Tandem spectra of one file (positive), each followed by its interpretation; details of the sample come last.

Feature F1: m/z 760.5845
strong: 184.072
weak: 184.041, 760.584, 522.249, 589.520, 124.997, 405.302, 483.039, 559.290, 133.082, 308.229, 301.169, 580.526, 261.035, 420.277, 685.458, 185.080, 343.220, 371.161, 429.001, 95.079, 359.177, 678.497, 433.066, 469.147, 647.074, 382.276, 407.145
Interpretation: PC 34:1, C42H82NO8P, [M+H]+; phosphatidylcholine by its class-specific fragments. Only the total of carbons and double bonds is known. It comes off at 8.3 min.
Peaks:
  760.584 = C42H83NO8P+ precursor
  589.520 = C38H69O4+
  580.526 = C36H70NO4+
  382.276 = C25H36NO2+
  185.080 = C9H13O4+
  184.072 = C5H15NO4P+

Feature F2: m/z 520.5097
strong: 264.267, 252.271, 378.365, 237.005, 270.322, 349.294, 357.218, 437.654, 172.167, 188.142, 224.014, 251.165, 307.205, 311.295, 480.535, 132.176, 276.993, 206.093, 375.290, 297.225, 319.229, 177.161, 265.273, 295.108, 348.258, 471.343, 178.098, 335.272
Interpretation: [M+H-H2O]+ of Cer 18:1;O2/16:0, C34H67NO3 (rule-based lipid annotation). It comes off at 8.8 min.
Peaks:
  311.295 = C20H39O2+
  264.267 = C18H34N+
  188.142 = C13H18N+

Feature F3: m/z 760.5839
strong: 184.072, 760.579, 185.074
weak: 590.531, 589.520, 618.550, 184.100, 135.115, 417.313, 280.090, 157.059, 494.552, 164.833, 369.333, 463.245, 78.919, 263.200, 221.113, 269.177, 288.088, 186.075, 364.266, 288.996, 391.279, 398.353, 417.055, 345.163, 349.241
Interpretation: Fragments are those of a phosphatidylcholine. Mass fits PC 34:1, C42H82NO8P, as [M+H]+. It comes off at 8.9 min.
Peaks:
  760.579 = C42H83NO8P+ precursor
  589.520 = C38H69O4+
  463.245 = C22H40O8P+
  364.266 = C25H34NO+
  263.200 = C17H27O2+
  184.072 = C5H15NO4P+

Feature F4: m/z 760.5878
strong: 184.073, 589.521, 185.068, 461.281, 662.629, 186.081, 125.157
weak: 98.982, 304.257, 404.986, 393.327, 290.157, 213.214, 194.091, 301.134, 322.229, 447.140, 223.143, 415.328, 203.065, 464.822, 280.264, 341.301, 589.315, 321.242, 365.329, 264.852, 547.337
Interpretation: phosphatidylcholine; PC 34:1; C42H82NO8P; [M+H]+. Only the total of carbons and double bonds is known. It comes off at 8.3 min.
Peaks:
  547.337 = C28H52O8P+
  321.242 = C20H33O3+
  280.264 = C18H34NO+
  185.068 = C8H11NO4+•
  184.073 = C5H15NO4P+

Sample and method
Sample origin: Pseudomonas aeruginosa
Instrument: maXis
Treatment: bicarbonate
Strain: PAO1
Data set: Bicarbonate and Pseudomonas 3D
MassIVE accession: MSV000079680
